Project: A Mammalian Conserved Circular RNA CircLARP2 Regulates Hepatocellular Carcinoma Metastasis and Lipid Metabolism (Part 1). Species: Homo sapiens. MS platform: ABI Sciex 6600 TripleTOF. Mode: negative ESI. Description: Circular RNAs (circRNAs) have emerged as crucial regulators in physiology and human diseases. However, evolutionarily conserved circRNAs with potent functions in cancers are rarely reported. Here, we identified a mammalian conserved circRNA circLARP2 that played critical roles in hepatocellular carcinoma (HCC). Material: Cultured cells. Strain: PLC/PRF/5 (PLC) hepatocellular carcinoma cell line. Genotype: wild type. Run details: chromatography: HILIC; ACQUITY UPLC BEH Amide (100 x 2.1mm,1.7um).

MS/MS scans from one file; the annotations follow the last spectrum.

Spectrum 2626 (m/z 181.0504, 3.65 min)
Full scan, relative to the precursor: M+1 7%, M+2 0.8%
# HIGH, >30%
72.993 [C2HO3-] / 119.050 [C8H7O- (CH2O3 lost)] / 134.039 / 135.045 [C8H7O2- (CH2O2 lost)]
# MID, 10-30%
107.050 [C7H7O- (C2H2O3 lost)] / 163.040 [C9H7O3- (H2O lost)]
# LOW, <10%
44.997 / 73.998 / 93.034 [C6H5O- (C3H4O3 lost)] / 105.036 [C7H5O- (C2H4O3 lost)] / 106.043 / 117.033 [C8H5O- (CH2O2 + H2O lost)] / 133.028
Spectrum 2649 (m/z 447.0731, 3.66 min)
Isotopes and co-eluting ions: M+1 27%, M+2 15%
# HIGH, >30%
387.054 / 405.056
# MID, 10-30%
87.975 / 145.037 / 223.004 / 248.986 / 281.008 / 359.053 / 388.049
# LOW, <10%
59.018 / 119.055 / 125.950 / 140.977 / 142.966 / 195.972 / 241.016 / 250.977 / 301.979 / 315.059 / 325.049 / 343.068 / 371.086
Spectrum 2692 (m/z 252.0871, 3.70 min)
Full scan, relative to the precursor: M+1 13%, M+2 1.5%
# HIGH, >30%
88.041 [C3H6NO2-] / 119.050 [C8H7O-]
# MID, 10-30%
43.019 / 74.024 [C2H4NO2-] / 107.047 / 136.075 [C8H10NO-] / 180.066 [C9H10NO3- (C3H4O2 lost)]
# LOW, <10%
41.003 / 41.997 / 44.015 / 70.028 / 71.016 / 72.011 / 73.031 / 78.987 / 84.045 [C4H6NO-] / 93.036 / 102.057 / 106.046 / 134.059 / 146.040 / 163.040 [C9H7O3- (C3H7NO2 lost)]
Spectrum 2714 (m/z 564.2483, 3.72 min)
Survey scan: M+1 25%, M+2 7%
# HIGH, >30%
564.244 [C27H31FN9O4- precursor]
# MID, 10-30%
189.068 / 260.078 / 319.108
# LOW, <10%
74.025 [C2H4NO2-] / 116.069 / 126.019 [C5H4NO3-] / 127.050 / 183.151 [C10H19N2O-] / 227.109 / 234.159 / 235.147 / 244.121 / 252.176 / 257.093 / 275.118 / 284.164 / 296.162 / 320.140 / 330.176 / 447.158 [C23H20FN6O3-] / 562.487
Spectrum 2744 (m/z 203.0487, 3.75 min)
# HIGH, >30%
74.024 [C2H4NO2-]
# LOW, <10%
41.998 / 56.050 [C3H6N-] / 68.050 / 84.047 / 113.073 / 144.871 / 157.057
Spectrum 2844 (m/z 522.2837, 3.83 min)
# HIGH, >30%
152.995 [C3H6O5P-]
# MID, 10-30%
435.255
# LOW, <10%
78.956 / 89.026 [C3H5O3-] / 171.006 [C3H8O6P-] / 226.087 / 309.975 / 436.235
Spectrum 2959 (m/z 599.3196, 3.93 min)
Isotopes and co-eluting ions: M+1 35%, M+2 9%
# HIGH, >30%
152.996 [C3H6O5P-] / 435.249 [C21H40O7P-] / 599.318 [C27H52O12P- precursor]
# MID, 10-30%
283.265 [C18H35O2-] / 315.044
# LOW, <10%
78.963 / 171.003 / 222.998 / 241.011 [C6H10O8P-] / 281.246 / 316.053 / 436.249 / 522.285 / 597.424
Spectrum 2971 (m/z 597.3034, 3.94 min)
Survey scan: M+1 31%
# HIGH, >30%
153.002 / 241.009 / 281.246 [C18H33O2-] / 315.054 / 595.287
# MID, 10-30%
223.000 [C6H8O7P-] / 241.031 / 333.057 [C9H18O11P-] / 417.238 [C21H38O6P-] / 595.307
# LOW, <10%
259.020 / 295.978 / 595.410 / 595.438
Spectrum 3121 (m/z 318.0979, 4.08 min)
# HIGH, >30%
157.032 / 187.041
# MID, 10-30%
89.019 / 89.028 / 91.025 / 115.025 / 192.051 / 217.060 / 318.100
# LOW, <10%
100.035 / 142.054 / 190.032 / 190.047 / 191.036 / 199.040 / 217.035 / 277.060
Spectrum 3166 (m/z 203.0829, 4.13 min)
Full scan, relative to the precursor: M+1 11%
# HIGH, >30%
116.049
# MID, 10-30%
74.026 [C2H4NO2- glycinate] / 142.064
# LOW, <10%
72.008 [C2H2NO2-] / 130.065 [C9H8N- (C2H3NO2 lost)]
Spectrum 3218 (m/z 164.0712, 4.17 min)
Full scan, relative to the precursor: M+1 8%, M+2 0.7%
# HIGH, >30%
72.010 [C2H2NO2- (C7H8 lost)] / 103.055 [C8H7- (CH3NO2 lost)]
# MID, 10-30%
77.041 / 147.044 [C9H7O2- (NH3 lost)]
# LOW, <10%
42.001 / 45.000 / 91.055 [C7H7- (C2H3NO2 lost)]
Spectrum 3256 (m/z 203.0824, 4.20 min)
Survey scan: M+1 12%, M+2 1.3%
# HIGH, >30%
74.027 / 116.052 [C8H6N- (C3H5NO2 lost)]
# MID, 10-30%
142.070
# LOW, <10%
72.010 [C2H2NO2-]
Spectrum 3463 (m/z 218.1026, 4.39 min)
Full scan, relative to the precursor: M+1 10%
# HIGH, >30%
71.017 / 71.049 [C4H7O-] / 88.041 [C3H6NO2-]
# MID, 10-30%
42.001 / 44.015 [CH2NO-] / 71.060 / 99.049 / 146.078
# LOW, <10%
43.029 / 59.012 / 87.018 / 99.035 / 116.069
Spectrum 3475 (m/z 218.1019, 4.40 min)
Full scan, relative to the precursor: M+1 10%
# HIGH, >30%
44.017 / 71.051 [C4H7O-] / 88.043 / 99.047 [C5H7O2-] / 146.089
# MID, 10-30%
71.016
# LOW, <10%
41.999 / 59.015 / 72.009 / 99.061 / 116.072 [C5H10NO2-] / 131.061
Spectrum 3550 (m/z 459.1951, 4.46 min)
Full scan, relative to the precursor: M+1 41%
# HIGH, >30%
88.039 [C3H6NO2-] / 218.109
# MID, 10-30%
146.086 / 240.087 / 247.058 / 348.110 / 459.189
# LOW, <10%
59.017 / 101.022 [C2H6NaO3-] / 130.088 [C6H12NO2-] / 131.082 / 142.050 [C6H8NO3-] / 145.025 / 153.989 / 154.052 / 187.035 / 187.051 / 198.062 / 217.050 / 219.112 / 228.062 / 449.151
Spectrum 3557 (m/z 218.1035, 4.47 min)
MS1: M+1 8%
# HIGH, >30%
44.015 [CH2NO-] / 71.050 [C4H7O-] / 88.039 [C3H6NO2-] / 146.083 [C6H12NO3- (C3H4O2 lost)]
# MID, 10-30%
99.044 [C5H7O2-]
# LOW, <10%
41.998 [CNO- cyanate] / 59.014 [C2H3O2- acetate or sugar cross-ring ion] / 71.015 [C3H3O2-] / 72.008 [C2H2NO2-] / 116.070 / 129.058
Spectrum 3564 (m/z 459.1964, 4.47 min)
# HIGH, >30%
218.100 [C7H17NNaO5-]
# MID, 10-30%
88.038 / 247.065 [C6H15O10-] / 348.110
# LOW, <10%
71.010 / 85.011 / 142.050 / 145.037 / 146.083 / 187.043 / 217.056 / 219.112 / 228.062 / 240.072 / 240.087 / 415.228 / 449.166
Spectrum 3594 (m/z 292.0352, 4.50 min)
# HIGH, >30%
71.048 / 88.041 [C3H6NO2-] / 146.081 [C6H12NO3-] / 218.098 / 218.109
# MID, 10-30%
44.015 [CH2NO-] / 71.011 / 72.001 / 99.045 [C5H7O2-] / 130.082 / 148.082
Spectrum 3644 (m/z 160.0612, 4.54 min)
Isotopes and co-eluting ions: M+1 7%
# HIGH, >30%
74.024 [C2H4NO2- glycinate] / 98.023
# MID, 10-30%
41.003 [C2HO-] / 41.998 [CNO- cyanate]
# LOW, <10%
54.035 [C3H4N-] / 70.030 [C3H4NO- (C3H6O3 lost)] / 71.051 [C4H7O- (C2H3NO3 lost)] / 72.046 [C3H6NO- (C3H4O3 lost)] / 98.062
Spectrum 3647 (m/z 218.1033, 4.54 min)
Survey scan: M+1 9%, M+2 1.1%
# HIGH, >30%
44.014 [CH2NO-] / 71.050 [C4H7O-] / 88.039 [C3H6NO2-] / 146.082 [C6H12NO3- (C3H4O2 lost)]
# MID, 10-30%
42.000 / 99.045 [C5H7O2-]
# LOW, <10%
59.013 [C2H3O2- acetate or sugar cross-ring ion] / 71.014 [C3H3O2-] / 72.009 [C2H2NO2-] / 116.070 / 129.056 [C6H9O3- (C3H7NO2 lost)]
Spectrum 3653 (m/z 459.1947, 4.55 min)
# HIGH, >30%
88.042 [C3H6NO2-] / 218.104 [C9H16NO5-] / 247.060
# MID, 10-30%
348.104 / 449.151 / 459.194 [C18H32N2NaO10- precursor]
# LOW, <10%
71.016 / 85.010 / 100.039 / 142.048 [C4H9NNaO3-] / 145.031 / 146.079 / 187.039 / 198.056 / 199.040 / 217.056 [C5H13O9-] / 219.106 / 228.066 [C13H10NO3-] / 240.085 [C9H15NNaO5-] / 349.104 / 449.171 / 450.152
Spectrum 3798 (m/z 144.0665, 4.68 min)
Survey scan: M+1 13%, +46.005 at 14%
# HIGH, >30%
41.995 / 41.999 [CNO-] / 54.031 / 58.030 [C2H4NO- (C4H6O2 lost)] / 61.988 / 99.920 / 102.055 [C4H8NO2- (C2H2O lost)]
Spectrum 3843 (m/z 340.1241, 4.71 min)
# HIGH, >30%
128.035 [C5H6NO3-]
# MID, 10-30%
59.012 / 71.013 [C3H3O2-] / 89.026 [C3H5O3-] / 111.023 / 113.022 / 116.038 / 119.038
# LOW, <10%
61.989 / 73.026 / 74.023 / 82.029 / 85.030 / 95.016 / 101.025 [C4H5O3-] / 110.982 / 119.025 / 129.035 / 148.063 [C5H10NO4-] / 154.064 / 160.067 / 192.987
Spectrum 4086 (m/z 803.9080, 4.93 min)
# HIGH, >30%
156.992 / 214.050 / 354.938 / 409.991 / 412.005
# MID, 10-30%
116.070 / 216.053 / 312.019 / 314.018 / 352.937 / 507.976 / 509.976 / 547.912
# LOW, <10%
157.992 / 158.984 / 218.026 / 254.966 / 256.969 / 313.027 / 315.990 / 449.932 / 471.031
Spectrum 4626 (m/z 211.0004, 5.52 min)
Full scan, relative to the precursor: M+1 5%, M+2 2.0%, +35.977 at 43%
# HIGH, >30%
78.960 [O3P-]
# MID, 10-30%
96.970 [H2O4P-]
# LOW, <10%
138.981 [C2H4O5P- (C3H4O2 lost)] / 211.002 [C5H8O7P- precursor]

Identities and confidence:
2626 (181.0504): Hydroxyphenyllactic acid, C9H10O4, [M-H]-, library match (level 2). SMILES O=C(O)C(O)Cc1ccc(O)cc1
2649 (447.0731): No annotation.
2692 (252.0871): C12H15NO5, [M-H]-: N-Lactoyl-tyrosine (N-Lac-Tyr) or an isomer (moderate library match). c1(CC(N=C(O)C(C)O)C(=O)O)ccc(O)cc1
2714 (564.2483): The ion is best explained as C27H31FN9O4-.
2744 (203.0487): Likely formula C7H12N2O3S ([M-H]-, ion C7H11N2O3S-). Likely class: Carboxylic acids and derivatives.
Structure candidates for C7H12N2O3S [M-H]-, most likely first: O=C(O)CNC(=O)C1CCSCN1 (in silico) (0.13); 2-[(2-methyl-1,3-thiazolidine-4-carbonyl)amino]acetic acid, CC1NC(C(=O)NCC(=O)O)CS1 (0.06); something else (0.81)
2844 (522.2837): Lipid LPS 18:1 (C24H46NO9P, [M-H]-); chains and positions are not fixed.
2959 (599.3196): Level 3: LPI 18:0 | C27H53O12P | [M-H]-.
2971 (597.3034): [M-H]- of LPI 18:1, C27H51O12P (rule-based lipid annotation). The chain is known only by its carbons and double bonds.
3121 (318.0979): Not annotated.
3166 (203.0829): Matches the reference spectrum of Tryptophan. Formula C11H12N2O2, ion [M-H]-, structure NC(Cc1c[nH]c2ccccc12)C(=O)O.
3218 (164.0712): Composition C9H10NO2-; not identified further. Likely class: Carboxylic acids and derivatives.
3256 (203.0824): [M-H]-, C11H12N2O2, NC(Cc1c[nH]c2ccccc12)C(=O)O, Tryptophan [level 2]
3463 (218.1026): Neutral formula C9H17NO5 ([M-H]-); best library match pantothenic acid, SMILES CC(C)(CO)C(O)C(=O)NCCC(=O)O.
3475 (218.1019): Level 2: pantothenic acid | C9H17NO5 | [M-H]- | CC(C)(CO)C(O)C(=O)NCCC(=O)O
3550 (459.1951): Composition C18H32N2NaO10-; not identified further. This ion alone may not settle the call.
3557 (218.1035): Neutral formula C9H17NO5 ([M-H]-); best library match pantothenic acid, SMILES CC(C)(CO)C(O)C(=O)NCCC(=O)O. Compound class: Organooxygen compounds. Possibly an in-source product of 3564.
3564 (459.1964): Composition C18H32N2NaO10-; not identified further. This ion alone may not settle the call.
3594 (292.0352): Composition C8H16Cl2NO6-; not identified further. This ion alone may not settle the call.
3644 (160.0612): C6H11NO4, [M-H]-, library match (level 2). SMILES CC(=O)NC(C(=O)O)C(C)O A positional isomer or stereoisomer could give the same spectrum.
3647 (218.1033): [M-H]-, C9H17NO5, CC(C)(CO)C(O)C(=O)NCCC(=O)O, pantothenic acid [level 2] Regioisomers cannot be ruled out by MS2. Class: Organic oxygen compounds > Organooxygen compounds. Co-elutes with 3653, which gives this ion as a fragment: possibly formed in the source.
3653 (459.1947): Composition C18H32N2NaO10-; not identified further. This ion alone may not settle the call.
3798 (144.0665): Composition C6H10NO3-; not identified further. Likely class: Carboxylic acids and derivatives.
3843 (340.1241): Composition C12H22NO10-; not identified further.
Structure candidates for C12H23NO10 [M-H]-, most likely first: Trehalosamine, NC1C(OC2OC(CO)C(O)C(O)C2O)OC(CO)C(O)C1O (0.06); NC(C=O)C(OC1OC(CO)C(O)C(O)C1O)C(O)C(O)CO (0.05); something else (0.89)
4086 (803.9080): No confident match or formula.
4626 (211.0004): Likely formula C5H9O7P ([M-H]-, ion C5H8O7P-).
